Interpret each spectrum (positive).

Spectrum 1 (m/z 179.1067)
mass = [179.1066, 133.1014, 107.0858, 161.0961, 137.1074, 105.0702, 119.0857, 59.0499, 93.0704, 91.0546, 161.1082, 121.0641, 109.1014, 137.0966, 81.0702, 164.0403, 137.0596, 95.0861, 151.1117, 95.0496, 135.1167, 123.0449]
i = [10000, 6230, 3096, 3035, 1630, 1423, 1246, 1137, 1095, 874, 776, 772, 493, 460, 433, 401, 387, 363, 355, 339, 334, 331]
label = ["precursor", "C10H13+ (CH2O2 lost)", "C8H11+ (C3H4O2 lost)", "C11H13O+ (H2O lost)", "", "C8H9+ (C3H6O2 lost)", "C9H11+ (C2H4O2 lost)", "C3H7O+", "C7H9+ (C4H6O2 lost)", "C7H7+ (C4H8O2 lost)", "", "", "C8H13+ (C3H2O2 lost)", "C9H13O+ (C2H2O lost)", "C6H9+ (C5H6O2 lost)", "", "C8H9O2+ (C3H6 lost)", "C7H11+ (C4H4O2 lost)", "C10H15O+ (CO lost)", "C6H7O+ (C5H8O lost)", "C10H15+ (CO2 lost)", "C7H7O2+ (C4H8 lost)"]
What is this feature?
Ion formula C11H15O2+; adduct and structure open. Confidence 1.00. Eluted at 5.2 min.

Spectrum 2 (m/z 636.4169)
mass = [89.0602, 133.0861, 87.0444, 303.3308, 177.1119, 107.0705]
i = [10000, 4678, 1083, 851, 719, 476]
label = ["C4H9O2+", "C6H13O3+", "C4H7O2+", "", "C8H17O4+", "C4H11O3+"]
What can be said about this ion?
Likely formula C28H58O14 ([M+NH4]+, ion C28H62NO14+). Class: Organooxygen compounds. Confidence 0.93. Eluted at 5.2 min.
Candidates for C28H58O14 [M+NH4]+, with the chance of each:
  CCOCCOCCOCCOCCOCCOCCOCCOCCOCCOCCOCCOCCOCCO (19%)
  OCCOCCOCCOCCOCCOCCOCCCCOCCOCCOCCOCCOCCOCCO (in silico) (13%)
  other (68%)

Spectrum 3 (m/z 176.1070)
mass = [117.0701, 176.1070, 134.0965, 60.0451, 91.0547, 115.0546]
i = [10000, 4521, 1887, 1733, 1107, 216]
label = ["C9H9+ (C2H5NO lost)", "precursor", "C9H12N+ (C2H2O lost)", "C2H6NO+", "C7H7+ (C4H7NO lost)", ""]
Identity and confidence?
Ion formula C11H14NO+; adduct and structure open. Confidence 1.00. Eluted at 4.8 min.

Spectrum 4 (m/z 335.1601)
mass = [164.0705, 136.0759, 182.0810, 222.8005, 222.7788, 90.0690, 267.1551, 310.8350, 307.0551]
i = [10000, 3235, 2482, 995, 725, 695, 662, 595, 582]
label = ["C9H10NO2+", "C8H10NO+", "C9H12NO3+", "", "", "", "", "", ""]
Which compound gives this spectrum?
Ion formula C17H23N2O5+; adduct and structure open. This ion alone may not settle the call. Confidence 0.91. Eluted at 4.7 min.

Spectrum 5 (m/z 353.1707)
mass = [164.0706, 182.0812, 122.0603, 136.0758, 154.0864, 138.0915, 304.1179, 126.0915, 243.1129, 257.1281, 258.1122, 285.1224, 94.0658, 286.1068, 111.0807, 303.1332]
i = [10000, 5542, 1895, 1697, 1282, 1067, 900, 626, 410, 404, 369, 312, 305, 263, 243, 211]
label = ["C9H10NO2+", "C9H12NO3+", "C7H8NO+", "C8H10NO+", "C8H12NO2+", "C8H12NO+", "C16H18NO5+ (CH7NO lost)", "C7H12NO+", "C14H15N2O2+", "", "", "", "", "", "", ""]
Identity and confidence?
Ion formula C17H25N2O6+; adduct and structure open. Confidence 0.94. Eluted at 4.7 min.

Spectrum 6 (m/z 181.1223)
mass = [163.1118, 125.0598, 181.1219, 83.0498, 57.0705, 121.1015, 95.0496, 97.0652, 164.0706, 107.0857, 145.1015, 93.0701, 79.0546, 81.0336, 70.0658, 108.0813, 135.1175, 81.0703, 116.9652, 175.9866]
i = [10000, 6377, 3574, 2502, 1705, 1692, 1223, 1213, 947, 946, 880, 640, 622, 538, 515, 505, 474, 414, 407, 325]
label = ["C11H15O+ (H2O lost)", "C7H9O2+ (C4H8 lost)", "precursor", "C5H7O+ (C6H10O lost)", "C4H9+", "C9H13+ (C2H4O2 lost)", "C6H7O+ (C5H10O lost)", "C6H9O+ (C5H8O lost)", "", "C8H11+ (C3H6O2 lost)", "C11H13+ (2 H2O lost)", "C7H9+ (C4H8O2 lost)", "C6H7+", "C5H5O+", "", "", "C10H15+ (CH2O2 lost)", "C6H9+", "", ""]
What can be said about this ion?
Likely formula C11H16O2 ([M+H]+, ion C11H17O2+). Confidence 0.94. Eluted at 4.8 min.
Candidates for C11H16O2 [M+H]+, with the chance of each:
  3-methyl-1-(7-oxabicyclo[2.2.1]heptan-2-yl)but-2-en-1-one, CC(C)=CC(=O)C1CC2CCC1O2 (9%)
  2,2-dimethyl-5,6,7,8-tetrahydro-3H-chromen-4-one, CC1(C)CC(=O)C2=C(CCCC2)O1 (6%)
  CC(C)=CC(=O)CC1CCCC1=O (in silico) (3%)
  other (82%)

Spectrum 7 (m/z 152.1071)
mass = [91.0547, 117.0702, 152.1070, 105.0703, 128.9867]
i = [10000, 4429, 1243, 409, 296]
label = ["C7H7+ (C2H7NO lost)", "C9H9+ (H2O + NH3 lost)", "precursor", "C8H9+ (CH5NO lost)", ""]
Best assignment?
Ion formula C9H14NO+; adduct and structure open. Class: Benzene and substituted derivatives. Confidence 1.00. Eluted at 4.7 min.

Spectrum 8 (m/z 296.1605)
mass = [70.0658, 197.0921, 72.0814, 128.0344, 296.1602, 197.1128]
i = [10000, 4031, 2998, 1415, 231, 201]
label = ["C4H8N+", "C9H13N2O3+ (C5H9NO lost)", "C4H10N+", "C5H6NO3+", "precursor", ""]
Best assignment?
Ion formula C14H22N3O4+; adduct and structure open. Class: Carboxylic acids and derivatives. Confidence 0.99. Eluted at 4.3 min.

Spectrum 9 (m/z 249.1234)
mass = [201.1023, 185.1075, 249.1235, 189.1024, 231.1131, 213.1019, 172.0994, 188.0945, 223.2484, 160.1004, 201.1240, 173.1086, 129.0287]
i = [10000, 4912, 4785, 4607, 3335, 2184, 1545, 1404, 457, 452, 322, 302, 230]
label = ["C12H13N2O+ (CH4O2 lost)", "C12H13N2+ (CH2O2 + H2O lost)", "precursor", "C11H13N2O+ (C2H4O2 lost)", "C13H15N2O2+ (H2O lost)", "C13H13N2O+ (2 H2O lost)", "C11H12N2+•", "C11H12N2O+•", "", "", "", "", ""]
Identity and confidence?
Likely formula C13H16N2O3 ([M+H]+, ion C13H17N2O3+). Confidence 0.97. Eluted at 5.2 min.
Candidates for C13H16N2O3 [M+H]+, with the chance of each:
  Cc1cc2ncc(C(O)C(O)CO)nc2cc1C (in silico) (12%)
  other (88%)

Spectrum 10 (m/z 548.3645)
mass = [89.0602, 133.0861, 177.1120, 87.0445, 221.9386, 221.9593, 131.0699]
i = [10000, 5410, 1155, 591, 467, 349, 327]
label = ["C4H9O2+", "C6H13O3+", "C8H17O4+", "C4H7O2+", "", "", ""]
Identity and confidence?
Likely formula C24H50O12 ([M+NH4]+, ion C24H54NO12+). Class: Organooxygen compounds. Confidence 0.94. Eluted at 4.9 min.
Candidates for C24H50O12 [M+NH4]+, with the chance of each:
  CCOCCOCCOCCOCCOCCOCCOCCOCCOCCOCCOCCO (in silico) (13%)
  other (87%)

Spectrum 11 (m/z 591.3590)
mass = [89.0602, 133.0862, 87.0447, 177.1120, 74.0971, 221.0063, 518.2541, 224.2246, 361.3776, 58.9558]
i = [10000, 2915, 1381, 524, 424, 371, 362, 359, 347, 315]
label = ["C4H9O2+", "C6H13O3+", "C4H7O2+", "C8H17O4+", "", "", "", "", "", ""]
What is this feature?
C26H54O14, seen as [M+H]+; assigned to HO-PEG13-OH, OCCOCCOCCOCCOCCOCCOCCOCCOCCOCCOCCOCCOCCO. Class: Organooxygen compounds. Confidence 0.95. Eluted at 5.3 min.
Candidates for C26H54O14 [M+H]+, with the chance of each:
  HO-PEG13-OH, OCCOCCOCCOCCOCCOCCOCCOCCOCCOCCOCCOCCOCCO (95%)
  other (5%)

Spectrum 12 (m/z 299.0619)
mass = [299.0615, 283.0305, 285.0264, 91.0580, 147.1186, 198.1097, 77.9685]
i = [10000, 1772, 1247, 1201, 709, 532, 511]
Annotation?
No annotation. Eluted at 4.3 min.

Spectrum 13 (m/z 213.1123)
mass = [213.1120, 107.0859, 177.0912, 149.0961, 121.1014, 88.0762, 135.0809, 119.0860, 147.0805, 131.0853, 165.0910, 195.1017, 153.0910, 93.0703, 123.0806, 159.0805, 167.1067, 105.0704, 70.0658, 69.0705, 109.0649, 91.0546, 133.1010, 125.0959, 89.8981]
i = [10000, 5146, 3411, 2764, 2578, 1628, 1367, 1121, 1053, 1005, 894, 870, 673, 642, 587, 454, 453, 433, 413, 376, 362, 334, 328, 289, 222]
label = ["precursor", "C8H11+", "C11H13O2+ (2 H2O lost)", "C10H13O+ (CH2O2 + H2O lost)", "C9H13+ (C2H4O4 lost)", "", "C9H11O+ (C2H6O3 lost)", "C9H11+ (C2H6O4 lost)", "C10H11O+ (CH6O3 lost)", "C10H11+ (CH6O4 lost)", "C10H13O2+ (CH4O2 lost)", "C11H15O3+ (H2O lost)", "C9H13O2+ (C2H4O2 lost)", "C7H9+", "C8H11O+ (C3H6O3 lost)", "C11H11O+ (3 H2O lost)", "C10H15O2+ (CH2O2 lost)", "C8H9+", "", "C5H9+", "C7H9O+", "C7H7+", "C10H13+ (CH4O4 lost)", "C8H13O+ (C3H4O3 lost)", ""]
What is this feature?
Likely formula C11H16O4 ([M+H]+, ion C11H17O4+). Confidence 0.90. Eluted at 4.4 min.

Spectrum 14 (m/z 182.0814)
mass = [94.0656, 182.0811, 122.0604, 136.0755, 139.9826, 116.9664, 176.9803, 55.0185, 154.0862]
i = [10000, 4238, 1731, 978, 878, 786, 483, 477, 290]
label = ["C6H8N+ (C3H4O3 lost)", "precursor", "C7H8NO+ (C2H4O2 lost)", "C8H10NO+ (CH2O2 lost)", "", "", "", "C3H3O+", ""]
What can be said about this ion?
Likely formula C9H11NO3 ([M+H]+, ion C9H12NO3+). Confidence 0.91. Eluted at 5.0 min.
Candidates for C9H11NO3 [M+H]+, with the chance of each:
  3-(5-formyl-4-methyl-1H-pyrrol-3-yl)propanoic acid, Cc1c(CCC(=O)O)c[nH]c1C=O (14%)
  3-(2-formyl-4-methyl-1H-pyrrol-3-yl)propanoic acid, Cc1c[nH]c(C=O)c1CCC(=O)O (14%)
  other (72%)

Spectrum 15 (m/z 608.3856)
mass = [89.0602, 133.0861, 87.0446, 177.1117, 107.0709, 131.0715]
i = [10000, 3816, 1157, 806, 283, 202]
label = ["C4H9O2+", "C6H13O3+", "C4H7O2+", "C8H17O4+", "", ""]
What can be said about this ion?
C26H54O14, seen as [M+NH4]+; assigned to HO-PEG13-OH, OCCOCCOCCOCCOCCOCCOCCOCCOCCOCCOCCOCCOCCO. Class: Organooxygen compounds. Confidence 0.97. Eluted at 5.2 min.
Candidates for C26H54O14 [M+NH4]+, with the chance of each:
  HO-PEG13-OH, OCCOCCOCCOCCOCCOCCOCCOCCOCCOCCOCCOCCOCCO (97%)
  other (3%)

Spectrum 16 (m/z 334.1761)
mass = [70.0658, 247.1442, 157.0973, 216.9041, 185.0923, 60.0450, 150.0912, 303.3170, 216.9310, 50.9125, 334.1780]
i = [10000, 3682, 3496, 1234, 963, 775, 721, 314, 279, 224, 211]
label = ["C4H8N+", "C14H19N2O2+ (C3H5NO2 lost)", "C7H13N2O2+", "", "C8H13N2O3+", "C2H6NO+", "C9H12NO+", "", "", "", "precursor"]
Best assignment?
Likely formula C17H23N3O4 ([M+H]+, ion C17H24N3O4+). Class: Carboxylic acids and derivatives. Confidence 0.98. Eluted at 5.2 min.
Candidates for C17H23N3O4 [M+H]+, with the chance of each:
  NC(CO)C(=O)N1CCCC1C(=O)NC(C=O)Cc1ccccc1 (in silico) (17%)
  other (83%)

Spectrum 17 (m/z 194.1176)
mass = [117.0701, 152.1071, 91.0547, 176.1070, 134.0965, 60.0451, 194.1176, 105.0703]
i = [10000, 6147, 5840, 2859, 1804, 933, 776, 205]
label = ["C9H9+ (C2H7NO2 lost)", "C9H14NO+ (C2H2O lost)", "C7H7+", "C11H14NO+ (H2O lost)", "C9H12N+ (C2H4O2 lost)", "C2H6NO+", "precursor", ""]
Annotation?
Likely formula C11H15NO2 ([M+H]+, ion C11H16NO2+). Class: Benzene and substituted derivatives. Confidence 0.98. Eluted at 4.8 min.
Candidates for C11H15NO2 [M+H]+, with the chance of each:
  N-(1-Hydroxy-3-phenylpropan-2-yl)acetamide, CC(=O)NC(CO)Cc1ccccc1 (50%)
  other (50%)

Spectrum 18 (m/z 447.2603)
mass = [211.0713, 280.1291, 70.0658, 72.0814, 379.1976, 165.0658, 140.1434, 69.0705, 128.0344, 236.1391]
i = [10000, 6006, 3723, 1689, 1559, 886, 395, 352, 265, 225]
label = ["C9H11N2O4+", "C13H18N3O4+", "C4H8N+", "C4H10N+", "C18H27N4O5+ (C5H8 lost)", "C8H9N2O2+", "", "", "", ""]
Best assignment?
Likely formula C23H34N4O5 ([M+H]+, ion C23H35N4O5+). Class: Carboxylic acids and derivatives. Confidence 0.92. Eluted at 4.5 min.

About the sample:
Source: Desmonostoc sp. PCC 7906
MS platform: Q Exactive HF
Study design: A panel of cyanobacterial strains was grown and sampled as culture supernatant (solid-phase extracted) and as cell pellet extract for non-targeted LC-MS/MS metabolomics. The study supports a native metabolomics screen for chymotrypsin-binding protease inhibitors. Blanks, a medium control and a QC are included.
Sample: method: C18 reverse phase, positive ESI, Q Exactive HF; extract: solid-phase extraction of supernatant; material: culture supernatant (SPE)
Study: Native metabolomics cyanobacteria protease screen
Keywords: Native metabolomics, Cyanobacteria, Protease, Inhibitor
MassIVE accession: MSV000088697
